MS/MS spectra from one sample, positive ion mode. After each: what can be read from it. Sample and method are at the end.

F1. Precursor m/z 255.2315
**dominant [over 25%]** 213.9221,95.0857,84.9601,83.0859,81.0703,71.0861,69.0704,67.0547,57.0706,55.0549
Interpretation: Ion formula C16H31O2+; adduct and structure open. Retention time: 96 s.
Assigned peaks: 95.0857 C7H11+ | 83.0859 C6H11+ | 81.0703 C6H9+ | 71.0861 C5H11+ | 69.0704 C5H9+ | 67.0547 C5H7+ | 57.0706 C4H9+ | 55.0549 C4H7+

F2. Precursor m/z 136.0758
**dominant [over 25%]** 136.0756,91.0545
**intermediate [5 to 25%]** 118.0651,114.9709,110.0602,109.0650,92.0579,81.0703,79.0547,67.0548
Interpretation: Ion formula C8H10NO+; adduct and structure open. Retention time: 125 s.
Assigned peaks: 136.0756 C8H10NO+ precursor | 118.0651 C8H8N+ (loss of H2O) | 110.0602 C6H8NO+ (loss of C2H2) | 109.0650 C7H9O+ (loss of HCN) | 91.0545 C7H7+ (loss of CH3NO) | 81.0703 C6H9+ (loss of C2HNO) | 79.0547 C6H7+ (loss of C2H3NO) | 67.0548 C5H7+ (loss of C3H3NO)

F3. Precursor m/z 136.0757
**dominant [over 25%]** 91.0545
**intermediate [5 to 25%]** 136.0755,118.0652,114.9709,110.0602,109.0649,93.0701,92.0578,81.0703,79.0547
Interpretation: Ion formula C8H10NO+; adduct and structure open. Retention time: 104 s.
Assigned peaks: 136.0755 C8H10NO+ precursor | 118.0652 C8H8N+ (loss of H2O) | 110.0602 C6H8NO+ (loss of C2H2) | 109.0649 C7H9O+ (loss of HCN) | 93.0701 C7H9+ (loss of HNCO) | 91.0545 C7H7+ (loss of CH3NO) | 81.0703 C6H9+ (loss of C2HNO) | 79.0547 C6H7+ (loss of C2H3NO)

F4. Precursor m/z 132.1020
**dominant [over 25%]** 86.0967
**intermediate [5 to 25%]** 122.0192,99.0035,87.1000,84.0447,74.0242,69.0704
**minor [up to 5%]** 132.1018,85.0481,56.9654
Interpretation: C6H14NO2+; most likely C6H13NO2 as [M+H]+. No structure assigned. Retention time: 108 s.
Candidates for C6H13NO2 [M+H]+, with the chance of each: 23% Leucine, CC(C)CC(N)C(=O)O | 13% Isoleucine, CCC(C)C(N)C(=O)O | 64% something else
Assigned peaks: 132.1018 C6H14NO2+ precursor | 86.0967 C5H12N+ (loss of CH2O2) | 84.0447 C4H6NO+ (loss of C2H8O) | 74.0242 C2H4NO2+ (loss of C4H10) | 69.0704 C5H9+ (loss of CH5NO2)

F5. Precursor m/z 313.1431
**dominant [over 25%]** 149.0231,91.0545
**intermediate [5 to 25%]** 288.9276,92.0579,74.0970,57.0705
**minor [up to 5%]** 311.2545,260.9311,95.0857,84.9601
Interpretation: [M+H]+ of C19H20O4: Benzyl butyl phthalate, CCCCOC(=O)c1ccccc1C(=O)OCc1ccccc1, or an isomer much like it. Retention time: 123 s.
Candidates for C19H20O4 [M+H]+, with the chance of each: 45% Benzyl butyl phthalate, CCCCOC(=O)c1ccccc1C(=O)OCc1ccccc1 | 55% something else
Assigned peaks: 149.0231 C8H5O3+ | 91.0545 C7H7+ | 57.0705 C4H9+

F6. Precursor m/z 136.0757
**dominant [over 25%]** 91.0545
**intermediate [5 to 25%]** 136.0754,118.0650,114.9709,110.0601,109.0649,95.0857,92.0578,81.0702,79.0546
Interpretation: Ion formula C8H10NO+; adduct and structure open. Retention time: 115 s.
Assigned peaks: 136.0754 C8H10NO+ precursor | 118.0650 C8H8N+ (loss of H2O) | 110.0601 C6H8NO+ (loss of C2H2) | 109.0649 C7H9O+ (loss of HCN) | 91.0545 C7H7+ (loss of CH3NO) | 81.0702 C6H9+ (loss of C2HNO) | 79.0546 C6H7+ (loss of C2H3NO)

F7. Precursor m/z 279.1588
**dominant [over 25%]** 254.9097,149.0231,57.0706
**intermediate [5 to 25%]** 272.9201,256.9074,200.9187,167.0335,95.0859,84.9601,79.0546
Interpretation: Ion formula C16H23O4+; adduct and structure open. Retention time: 88 s.
Candidates for C16H22O4 [M+H]+, with the chance of each: 7% Octyl hydrogen phthalate, CCCCCCCCOC(=O)c1ccccc1C(=O)O | 5% MEHP, CCCCC(CC)COC(=O)c1ccccc1C(=O)O | 4% 1-O-butyl 2-O-tert-butyl benzene-1,2-dicarboxylate, CCCCOC(=O)c1ccccc1C(=O)OC(C)(C)C | 84% something else
Assigned peaks: 167.0335 C8H7O4+ | 149.0231 C8H5O3+ | 95.0859 C7H11+ | 79.0546 C6H7+ | 57.0706 C4H9+

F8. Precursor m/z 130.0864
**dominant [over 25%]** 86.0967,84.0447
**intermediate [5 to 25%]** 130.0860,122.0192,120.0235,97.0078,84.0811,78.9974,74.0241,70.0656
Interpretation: Ion formula C6H12NO2+; adduct and structure open. Retention time: 96 s.
Assigned peaks: 130.0860 C6H12NO2+ precursor | 86.0967 C5H12N+ (loss of CO2) | 84.0811 C5H10N+ (loss of CH2O2) | 84.0447 C4H6NO+ (loss of C2H6O) | 74.0241 C2H4NO2+ (loss of C4H8) | 70.0656 C4H8N+ (loss of C2H4O2)

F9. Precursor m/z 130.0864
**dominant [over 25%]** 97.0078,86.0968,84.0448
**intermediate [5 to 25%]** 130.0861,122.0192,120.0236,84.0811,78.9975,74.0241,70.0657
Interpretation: Ion formula C6H12NO2+; adduct and structure open. Retention time: 117 s.
Assigned peaks: 130.0861 C6H12NO2+ precursor | 86.0968 C5H12N+ (loss of CO2) | 84.0811 C5H10N+ (loss of CH2O2) | 84.0448 C4H6NO+ (loss of C2H6O) | 74.0241 C2H4NO2+ (loss of C4H8) | 70.0657 C4H8N+ (loss of C2H4O2)

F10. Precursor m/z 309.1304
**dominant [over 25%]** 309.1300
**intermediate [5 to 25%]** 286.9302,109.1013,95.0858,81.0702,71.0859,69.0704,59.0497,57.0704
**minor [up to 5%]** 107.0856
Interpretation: Ion formula C12H17N6O4+; adduct and structure open. This ion alone may not settle the call. Retention time: 91 s.
Assigned peaks: 309.1300 C12H17N6O4+ precursor | 109.1013 C8H13+ | 107.0856 C8H11+ | 95.0858 C7H11+ | 81.0702 C6H9+ | 71.0859 C5H11+ | 69.0704 C5H9+ | 59.0497 C3H7O+ | 57.0704 C4H9+

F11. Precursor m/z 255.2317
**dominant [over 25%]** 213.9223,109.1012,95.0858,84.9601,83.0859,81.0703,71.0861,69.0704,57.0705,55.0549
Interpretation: Ion formula C16H31O2+; adduct and structure open. Retention time: 118 s.
Assigned peaks: 109.1012 C8H13+ | 95.0858 C7H11+ | 83.0859 C6H11+ | 81.0703 C6H9+ | 71.0861 C5H11+ | 69.0704 C5H9+ | 57.0705 C4H9+ | 55.0549 C4H7+

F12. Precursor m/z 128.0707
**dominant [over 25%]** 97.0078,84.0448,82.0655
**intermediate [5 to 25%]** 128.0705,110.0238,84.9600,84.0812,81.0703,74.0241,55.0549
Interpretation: Ion formula C6H10NO2+; adduct and structure open. Retention time: 111 s.
Assigned peaks: 128.0705 C6H10NO2+ precursor | 84.0812 C5H10N+ (loss of CO2) | 84.0448 C4H6NO+ (loss of C2H4O) | 82.0655 C5H8N+ (loss of CH2O2) | 74.0241 C2H4NO2+ (loss of C4H6) | 55.0549 C4H7+ (loss of C2H3NO2)

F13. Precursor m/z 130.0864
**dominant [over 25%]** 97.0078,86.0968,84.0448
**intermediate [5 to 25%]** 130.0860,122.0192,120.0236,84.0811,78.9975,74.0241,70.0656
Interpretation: Ion formula C6H12NO2+; adduct and structure open. Retention time: 106 s.
Assigned peaks: 130.0860 C6H12NO2+ precursor | 86.0968 C5H12N+ (loss of CO2) | 84.0811 C5H10N+ (loss of CH2O2) | 84.0448 C4H6NO+ (loss of C2H6O) | 74.0241 C2H4NO2+ (loss of C4H8) | 70.0656 C4H8N+ (loss of C2H4O2)

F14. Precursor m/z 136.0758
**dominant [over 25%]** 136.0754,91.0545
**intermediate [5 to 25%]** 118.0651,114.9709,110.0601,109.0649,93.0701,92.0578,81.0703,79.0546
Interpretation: Ion formula C8H10NO+; adduct and structure open. Retention time: 93 s.
Assigned peaks: 136.0754 C8H10NO+ precursor | 118.0651 C8H8N+ (loss of H2O) | 110.0601 C6H8NO+ (loss of C2H2) | 109.0649 C7H9O+ (loss of HCN) | 93.0701 C7H9+ (loss of HNCO) | 91.0545 C7H7+ (loss of CH3NO) | 81.0703 C6H9+ (loss of C2HNO) | 79.0546 C6H7+ (loss of C2H3NO)

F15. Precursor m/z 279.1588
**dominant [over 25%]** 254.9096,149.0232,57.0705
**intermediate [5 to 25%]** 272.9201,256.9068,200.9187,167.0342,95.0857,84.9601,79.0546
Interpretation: Ion formula C16H23O4+; adduct and structure open. Retention time: 109 s.
Candidates for C16H22O4 [M+H]+, with the chance of each: 7% Diisobutyl phthalate, CC(C)COC(=O)c1ccccc1C(=O)OCC(C)C | 6% Octyl hydrogen phthalate, CCCCCCCCOC(=O)c1ccccc1C(=O)O | 4% Dibutyl phthalate, CCCCOC(=O)c1ccccc1C(=O)OCCCC | 83% something else
Assigned peaks: 167.0342 C8H7O4+ | 149.0232 C8H5O3+ | 95.0857 C7H11+ | 79.0546 C6H7+ | 57.0705 C4H9+

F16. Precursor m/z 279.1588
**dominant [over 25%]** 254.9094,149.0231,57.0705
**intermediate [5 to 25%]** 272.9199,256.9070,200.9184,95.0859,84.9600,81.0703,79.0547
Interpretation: Ion formula C16H23O4+; adduct and structure open. Retention time: 98 s.
Candidates for C16H22O4 [M+H]+, with the chance of each: 7% Octyl hydrogen phthalate, CCCCCCCCOC(=O)c1ccccc1C(=O)O | 4% Diisobutyl phthalate, CC(C)COC(=O)c1ccccc1C(=O)OCC(C)C | 3% MEHP, CCCCC(CC)COC(=O)c1ccccc1C(=O)O | 86% something else
Assigned peaks: 149.0231 C8H5O3+ | 95.0859 C7H11+ | 81.0703 C6H9+ | 79.0547 C6H7+ | 57.0705 C4H9+

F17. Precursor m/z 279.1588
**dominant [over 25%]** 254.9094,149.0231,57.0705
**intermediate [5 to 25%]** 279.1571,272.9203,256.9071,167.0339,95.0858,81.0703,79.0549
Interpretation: Ion formula C16H23O4+; adduct and structure open. Retention time: 120 s.
Candidates for C16H22O4 [M+H]+, with the chance of each: 7% Octyl hydrogen phthalate, CCCCCCCCOC(=O)c1ccccc1C(=O)O | 5% MEHP, CCCCC(CC)COC(=O)c1ccccc1C(=O)O | 4% Diisobutyl phthalate, CC(C)COC(=O)c1ccccc1C(=O)OCC(C)C | 3% 1-O-butyl 2-O-tert-butyl benzene-1,2-dicarboxylate, CCCCOC(=O)c1ccccc1C(=O)OC(C)(C)C | 81% something else
Assigned peaks: 279.1571 C16H23O4+ precursor | 167.0339 C8H7O4+ | 149.0231 C8H5O3+ | 95.0858 C7H11+ | 81.0703 C6H9+ | 79.0549 C6H7+ | 57.0705 C4H9+

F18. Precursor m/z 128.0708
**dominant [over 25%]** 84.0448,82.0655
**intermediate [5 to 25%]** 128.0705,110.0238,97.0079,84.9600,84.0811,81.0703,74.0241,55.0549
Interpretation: Ion formula C6H10NO2+; adduct and structure open. Retention time: 89 s.
Assigned peaks: 128.0705 C6H10NO2+ precursor | 84.0811 C5H10N+ (loss of CO2) | 84.0448 C4H6NO+ (loss of C2H4O) | 82.0655 C5H8N+ (loss of CH2O2) | 74.0241 C2H4NO2+ (loss of C4H6) | 55.0549 C4H7+ (loss of C2H3NO2)

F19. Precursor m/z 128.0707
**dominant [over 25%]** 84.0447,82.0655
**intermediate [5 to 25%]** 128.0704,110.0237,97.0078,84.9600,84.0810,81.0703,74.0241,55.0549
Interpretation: Ion formula C6H10NO2+; adduct and structure open. Retention time: 101 s.
Assigned peaks: 128.0704 C6H10NO2+ precursor | 84.0810 C5H10N+ (loss of CO2) | 84.0447 C4H6NO+ (loss of C2H4O) | 82.0655 C5H8N+ (loss of CH2O2) | 74.0241 C2H4NO2+ (loss of C4H6) | 55.0549 C4H7+ (loss of C2H3NO2)

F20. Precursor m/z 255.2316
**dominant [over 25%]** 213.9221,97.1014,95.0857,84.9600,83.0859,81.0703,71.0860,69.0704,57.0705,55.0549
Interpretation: Ion formula C16H31O2+; adduct and structure open. Retention time: 107 s.
Assigned peaks: 97.1014 C7H13+ | 95.0857 C7H11+ | 83.0859 C6H11+ | 81.0703 C6H9+ | 71.0860 C5H11+ | 69.0704 C5H9+ | 57.0705 C4H9+ | 55.0549 C4H7+

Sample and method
Mass spectrometer: Q Exactive Plus
Sample: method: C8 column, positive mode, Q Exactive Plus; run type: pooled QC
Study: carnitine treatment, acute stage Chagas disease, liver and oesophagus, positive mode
